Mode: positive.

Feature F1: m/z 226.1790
79.054 25 C6H7+
81.070 63 C6H9+
83.085 10 C6H11+
84.959 38
91.054 19 C7H7+
93.069 35 C7H9+
95.085 65 C7H11+
97.064 10 C6H9O+
102.970 6
105.069 9 C8H9+
107.085 48 C8H11+
109.065 7 C7H9O+
109.101 10 C8H13+
111.080 8 C7H11O+
117.069 9 C9H9+
119.085 7 C9H11+
121.101 20 C9H13+
131.085 45 C10H11+
143.996 20
145.100 9 C11H13+
147.116 20 C11H15+
149.132 26 C11H17+
162.007 58
163.147 23 C12H19+
173.132 100 C13H17+
191.142 23 C13H19O+
209.153 14 C13H21O2+
226.179 17 precursor
ID: The ion is C13H24NO2+. RT 450 s.

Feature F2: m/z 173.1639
100.075 4 C5H10NO+
117.102 21 C5H13N2O+
122.019 4
130.158 100 C8H20N+
150.014 7
156.138 13 C9H18NO+
173.164 82 precursor
ID: C9H21N2O+; most likely C9H20N2O as [M+H]+. No structure assigned. Likely class: Organic carbonic acids and derivatives. RT 428 s.
Chance of each structure for C9H20N2O [M+H]+: 1,1-dibutylurea, CCCCN(CCCC)C(N)=O 0.46; none of these 0.54

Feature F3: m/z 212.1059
88.952 3
91.054 100 C7H7+
105.033 21 C7H5O+
134.059 3
212.106 25 precursor
ID: The ion is C14H14NO+. Likely class: Benzene and substituted derivatives. RT 461 s.

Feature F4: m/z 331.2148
96.044 1
134.096 20 C9H12N+
174.127 4 C12H16N+
198.126 4 C14H16N+
223.134 1
237.087 1
238.158 21 C17H20N+
271.097 1
275.152 1 C19H19N2+
331.215 100 precursor
ID: C23H27N2+; most likely C23H26N2 as [M+H]+. No structure assigned. RT 475 s.

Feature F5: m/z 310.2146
83.085 2
100.112 34 C6H14N+
105.069 5 C8H9+
133.064 100 C9H9O+
151.075 3
211.111 99 C15H15O+
310.215 33 precursor
ID: C21H28NO+; most likely C21H27NO as [M+H]+. No structure assigned. RT 472 s.

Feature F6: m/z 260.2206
88.075 100 C4H10NO+
106.086 18 C4H12NO2+
199.168 58 C12H23O2+
260.221 39 precursor
ID: C14H30NO3+; most likely C14H29NO3 as [M+H]+. No structure assigned. Likely class: Fatty Acyls. RT 468 s.
Chance of each structure for C14H29NO3 [M+H]+: N,N-bis(2-hydroxyethyl)decanamide, CCCCCCCCCC(=O)N(CCO)CCO 0.30; 2-(2-hydroxyethylamino)ethyl decanoate, CCCCCCCCCC(=O)OCCNCCO 0.09; none of these 0.61

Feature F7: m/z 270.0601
85.064 20 C5H9O+
99.026 5 C5H7S+
105.033 3
136.021 8 C7H6NS+
167.993 88 C7H6NS2+
200.052 7 C12H10NS+
222.040 23 C11H12NS2+
234.040 40 C12H12NS2+
252.050 100 C12H14NOS2+
270.060 28 precursor
ID: C12H16NO2S2+; most likely C12H15NO2S2 as [M+H]+. No structure assigned. Likely class: Benzothiazoles. RT 414 s.
Chance of each structure for C12H15NO2S2 [M+H]+: CC(O)(CCO)CSc1nc2ccccc2s1 (in silico) 0.14; none of these 0.86

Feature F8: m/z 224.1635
79.054 8 C6H7+
81.033 60 C5H5O+
81.070 10 C6H9+
83.049 5 C5H7O+
91.054 9 C7H7+
93.070 10 C7H9+
95.049 10 C6H7O+
95.085 9 C7H11+
105.069 9 C8H9+
107.049 8 C7H7O+
113.963 16
119.085 11 C9H11+
121.064 19 C8H9O+
121.101 6 C9H13+
123.080 5 C8H11O+
129.069 10 C10H9+
131.974 5
133.100 9 C10H13+
141.958 19
143.085 5 C11H11+
145.101 7 C11H13+
147.080 7 C10H11O+
147.116 4 C11H15+
159.968 18
161.132 14 C12H17+
171.116 23 C13H15+
189.126 11 C13H17O+
207.137 100 C13H19O2+
ID: Tentative composition C13H22NO2+. RT 406 s.

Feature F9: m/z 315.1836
91.054 48 C7H7+
106.065 9 C7H8N+
166.077 2
181.100 13 C14H13+
198.127 3 C14H16N+
223.122 2
315.184 100 precursor
ID: The ion is C22H23N2+. Likely class: Benzene and substituted derivatives. RT 481 s.

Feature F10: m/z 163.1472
79.054 4 C6H7+
81.070 17 C6H9+
83.085 3 C6H11+
89.059 4
93.069 27 C7H9+
95.085 25 C7H11+
105.070 3 C8H9+
107.085 56 C8H11+
116.965 4
117.069 5
121.101 35 C9H13+
122.095 4
135.116 7 C10H15+
139.981 20
140.029 23
145.064 6
163.147 100 precursor
ID: The ion is C12H19+. RT 405 s.

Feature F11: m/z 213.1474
79.054 10 C6H7+
81.070 15 C6H9+
83.085 6 C6H11+
84.959 7
85.065 5 C5H9O+
88.075 9
91.054 19 C7H7+
93.069 23 C7H9+
95.049 18 C6H7O+
95.085 10 C7H11+
97.064 28 C6H9O+
107.085 12 C8H11+
109.101 7 C8H13+
111.080 38 C7H11O+
117.069 12 C9H9+
119.085 100 C9H11+
121.100 6 C9H13+
131.085 8 C10H11+
133.100 28 C10H13+
135.080 7 C9H11O+
135.116 57 C10H15+
137.096 22 C9H13O+
149.132 22 C11H17+
153.126 12 C10H17O+
159.116 40 C12H15+
177.126 79 C12H17O+
195.137 76 C12H19O2+
213.145 12
ID: C12H21O3+; most likely C12H20O3 as [M+H]+. No structure assigned. RT 425 s.

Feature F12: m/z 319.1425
275.116 4 C18H15N2O+
276.124 4
287.116 11 C19H15N2O+
289.133 4 C19H17N2O+
290.140 13 C19H18N2O+•
291.147 6 C19H19N2O+
304.119 49 C19H16N2O2+•
319.143 100 precursor
ID: The ion is C20H19N2O2+. RT 415 s.

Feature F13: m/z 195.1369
81.070 7 C6H9+
83.085 8 C6H11+
89.059 20
90.897 4
93.069 11 C7H9+
95.085 54 C7H11+
107.085 24 C8H11+
109.101 100 C8H13+
110.989 19
111.080 48 C7H11O+
112.978 39
119.086 5 C9H11+
120.027 4
121.101 27 C9H13+
123.116 17 C9H15+
125.096 31 C8H13O+
130.988 70
135.044 26
135.116 10 C10H15+
136.047 58
139.075 37 C8H11O2+
149.131 51 C11H17+
151.147 18 C11H19+
153.090 7 C9H13O2+
167.142 51 C11H19O+
177.163 48
195.137 37 precursor
ID: The ion is C12H19O2+. RT 504 s.

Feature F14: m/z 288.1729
91.054 100 C7H7+ benzyl/tropylium
120.080 7 C8H10N+
166.077 2
181.100 28 C14H13+
196.111 18 C14H14N+
288.173 62 precursor
ID: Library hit: Tribenzylamine; C21H21N; [M+H]+; c1ccc(CN(Cc2ccccc2)Cc2ccccc2)cc1. Regioisomers cannot be ruled out by MS2. (Benzenoids / Benzene and substituted derivatives). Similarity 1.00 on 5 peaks. RT 470 s.

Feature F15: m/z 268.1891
83.049 43 C5H7O+
83.085 4
95.085 18 C7H11+
100.112 30 C6H14N+
112.039 12 C5H6NO2+
123.080 8 C8H11O+
141.090 19 C8H13O2+
151.075 100 C9H11O2+
168.137 4
170.117 2
194.117 7 C11H16NO2+
212.128 6
250.179 11 C15H24NO2+
268.189 25 precursor
ID: The ion is C15H26NO3+. RT 471 s.

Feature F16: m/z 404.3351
88.075 100 C4H10NO+
95.085 2
106.086 22 C4H12NO2+
325.271 7 C20H37O3+
343.282 7 C20H39O4+
368.314 3
386.325 10 C22H44NO4+
404.335 77 precursor
ID: C22H46NO5+; most likely C22H45NO5 as [M+H]+. No structure assigned. Likely class: Fatty Acyls. RT 504 s.
Chance of each structure for C22H45NO5 [M+H]+: CCCCCCCCC(O)C(O)CCCCCCCC(=O)N(CCO)CCO (in silico) 0.15; none of these 0.85

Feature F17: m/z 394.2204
91.054 2
105.069 8 C8H9+
107.049 8 C7H7O+
119.085 5 C9H11+
121.064 11 C8H9O+
123.080 5 C8H11O+
133.064 100 C9H9O+
135.080 17 C9H11O+
145.064 97 C10H9O+
147.080 44 C10H11O+
159.080 2
163.075 29 C10H11O2+
177.090 2
195.101 23 C11H15O3+
377.194 6 C21H29O6+
ID: C21H32NO6+; most likely C21H28O6 as [M+NH4]+. No structure assigned. RT 492 s.

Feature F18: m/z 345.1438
91.054 100 C7H7+
131.993 4
151.057 23 C9H11S+
181.100 10 C14H13+
208.024 3
300.086 62 C17H18NS2+
ID: C19H25N2S2+; most likely C19H24N2S2 as [M+H]+. No structure assigned. Likely class: Benzene and substituted derivatives. RT 494 s.
Chance of each structure for C19H24N2S2 [M+H]+: CN(C)CCSC(=S)N(Cc1ccccc1)Cc1ccccc1 (in silico) 0.18; none of these 0.82

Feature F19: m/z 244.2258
79.054 6 C6H7+
81.070 33 C6H9+
83.049 11 C5H7O+
83.085 50 C6H11+
85.101 12 C6H13+
93.070 18 C7H9+
95.085 39 C7H11+
97.064 18 C6H9O+
97.101 42 C7H13+
100.075 6 C5H10NO+
107.085 25 C8H11+
109.101 40 C8H13+
111.080 23 C7H11O+
111.116 20 C8H15+
115.075 6 C6H11O2+
121.101 34 C9H13+
125.095 23 C8H13O+
135.116 62
139.111 26
149.132 26 C11H17+
153.127 13
191.179 100 C14H23+
209.153 12
209.189 67 C14H25O+
226.216 37 C14H28NO+
227.163 6
227.200 11 C14H27O2+
244.226 22 precursor
ID: The ion is C14H30NO2+. RT 499 s.
Chance of each structure for C14H29NO2 [M+H]+: 3-hydroxytetradecanamide, CCCCCCCCCCCC(O)CC(N)=O 0.20; none of these 0.80

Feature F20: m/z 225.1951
79.054 5 C6H7+
81.070 9 C6H9+
91.054 2
92.057 2
93.070 6 C7H9+
95.085 6 C7H11+
96.080 2
100.112 2
101.949 4
107.085 8 C8H11+
109.101 2
110.096 6 C7H12N+
119.960 2
124.111 13 C8H14N+
137.970 2
138.127 9 C9H16N+
160.986 8
163.147 9 C12H19+
180.174 100 C12H22N+
190.158 4
208.168 11 C13H22NO+
225.196 12 precursor
ID: C13H25N2O+; most likely C13H24N2O as [M+H]+. No structure assigned. RT 492 s.

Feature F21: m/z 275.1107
79.054 4 C6H7+
81.070 14 C6H9+
87.044 6 C4H7O2+
89.023 45 C3H5O3+
129.054 100 C6H9O3+
ID: Tentative composition C12H19O7+. This ion alone may not settle the call. RT 506 s.

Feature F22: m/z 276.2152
81.070 4 C6H9+
89.059 85
107.070 4 C4H11O3+
109.101 6 C8H13+
122.026 2
133.085 25
151.096 100 C6H15O4+
167.106 4
ID: Tentative composition C14H30NO4+. RT 487 s.

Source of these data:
Source given for the study: environmental samples
Acquired on: Q Exactive
Sample: method: C18 reverse phase, positive mode, Q Exactive; extract: solid phase extraction (PPL), methanol; material: soil dissolved organic matter; setting: Amazon rain-forest soil
Data set: Soil DOM
Repository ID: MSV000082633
